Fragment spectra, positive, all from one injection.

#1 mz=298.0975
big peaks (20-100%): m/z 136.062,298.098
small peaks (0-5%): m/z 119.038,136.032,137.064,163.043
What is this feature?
5'-methylthioadenosine, CSCC1OC(n2cnc3c(N)ncnc32)C(O)C1O or a close isomer (C11H15N5O3S, [M+H]+). Class: 5'-deoxyribonucleosides. Confidence 0.95. tR 1.6 min.
Assigned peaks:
136.062 = C5H6N5+ (loss of C6H10O3S)
298.098 = precursor
Chance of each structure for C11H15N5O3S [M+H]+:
5'-methylthioadenosine, CSCC1OC(n2cnc3c(N)ncnc32)C(O)C1O (47%)
something else (53%)

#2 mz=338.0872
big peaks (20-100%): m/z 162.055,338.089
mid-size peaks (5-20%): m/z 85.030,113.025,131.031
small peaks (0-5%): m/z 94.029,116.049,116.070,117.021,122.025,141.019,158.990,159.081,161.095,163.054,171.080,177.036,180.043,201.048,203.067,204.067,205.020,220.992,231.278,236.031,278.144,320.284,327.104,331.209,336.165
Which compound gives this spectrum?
Ion C15H16NO8+, likely [M+H]+ of C15H15NO8; structure open. Class: Organooxygen compounds. Confidence 0.93. tR 1.8 min.
Assigned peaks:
85.030 = C4H5O2+
141.019 = C6H5O4+ (loss of C9H11NO4)
162.055 = C9H8NO2+ (loss of C6H8O6)
163.054 = C13H7+ (loss of C2H9NO8)
338.089 = precursor
Chance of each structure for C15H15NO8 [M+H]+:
O=C(O)C1OC(Oc2cnc3c(O)cccc3c2)C(O)C(O)C1O (10%)
something else (90%)

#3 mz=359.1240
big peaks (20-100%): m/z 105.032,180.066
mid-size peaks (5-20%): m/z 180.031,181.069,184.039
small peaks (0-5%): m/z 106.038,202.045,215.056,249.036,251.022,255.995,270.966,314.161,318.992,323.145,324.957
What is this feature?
Ion formula C18H19N2O6+; adduct and structure open. Class: Benzene and substituted derivatives. Confidence 0.99. tR 1.8 min.
Assigned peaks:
105.032 = C7H5O+
180.066 = C9H10NO3+ (loss of C9H9NO3)
184.039 = C11H6NO2+ (loss of C7H13NO4)

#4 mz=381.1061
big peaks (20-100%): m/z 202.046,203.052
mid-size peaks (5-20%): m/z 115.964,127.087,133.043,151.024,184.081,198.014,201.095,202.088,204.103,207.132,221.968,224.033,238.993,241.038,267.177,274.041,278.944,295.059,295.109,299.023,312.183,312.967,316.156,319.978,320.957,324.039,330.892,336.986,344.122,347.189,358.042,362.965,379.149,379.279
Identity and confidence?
Ion formula C18H18N2NaO6+; adduct and structure open. This ion alone may not settle the call. Confidence 0.97. tR 1.8 min.
Assigned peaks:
127.087 = C6H11N2O+
151.024 = C4H7O6+
202.046 = C9H9NNaO3+ (loss of C9H9NO3)
202.088 = C12H12NO2+ (loss of C6H6NNaO4)
204.103 = C12H14NO2+ (loss of C6H4NNaO4)
224.033 = C11H7NNaO3+ (loss of C7H11NO3)
295.109 = C17H15N2O3+ (loss of CH3NaO3)

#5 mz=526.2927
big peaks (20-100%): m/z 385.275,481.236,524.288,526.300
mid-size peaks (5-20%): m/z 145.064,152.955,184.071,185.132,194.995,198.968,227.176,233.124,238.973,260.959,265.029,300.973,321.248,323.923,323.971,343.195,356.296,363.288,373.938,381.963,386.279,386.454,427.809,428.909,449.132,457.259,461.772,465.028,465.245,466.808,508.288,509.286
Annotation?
Formula only (level 4): ion C27H45NO7P+; adduct uncertain. tR 3.8 min.
Assigned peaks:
145.064 = C10H9O+
185.132 = C14H17+
321.248 = C23H31N+•
343.195 = C24H25NO+•
356.296 = C24H38NO+ (loss of C3H7O6P)
363.288 = C23H39O3+ (loss of C4H6NO4P)
385.275 = C25H37O3+ (loss of C2H8NO4P)
481.236 = C25H38O7P+ (loss of C2H7N)
526.300 = precursor

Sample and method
Mass spectrometer: maXis
Study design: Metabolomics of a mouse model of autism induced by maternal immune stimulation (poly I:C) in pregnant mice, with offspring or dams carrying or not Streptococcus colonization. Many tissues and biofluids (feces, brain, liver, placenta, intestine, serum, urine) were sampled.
Sample metadata: run type: pooled QC
Project: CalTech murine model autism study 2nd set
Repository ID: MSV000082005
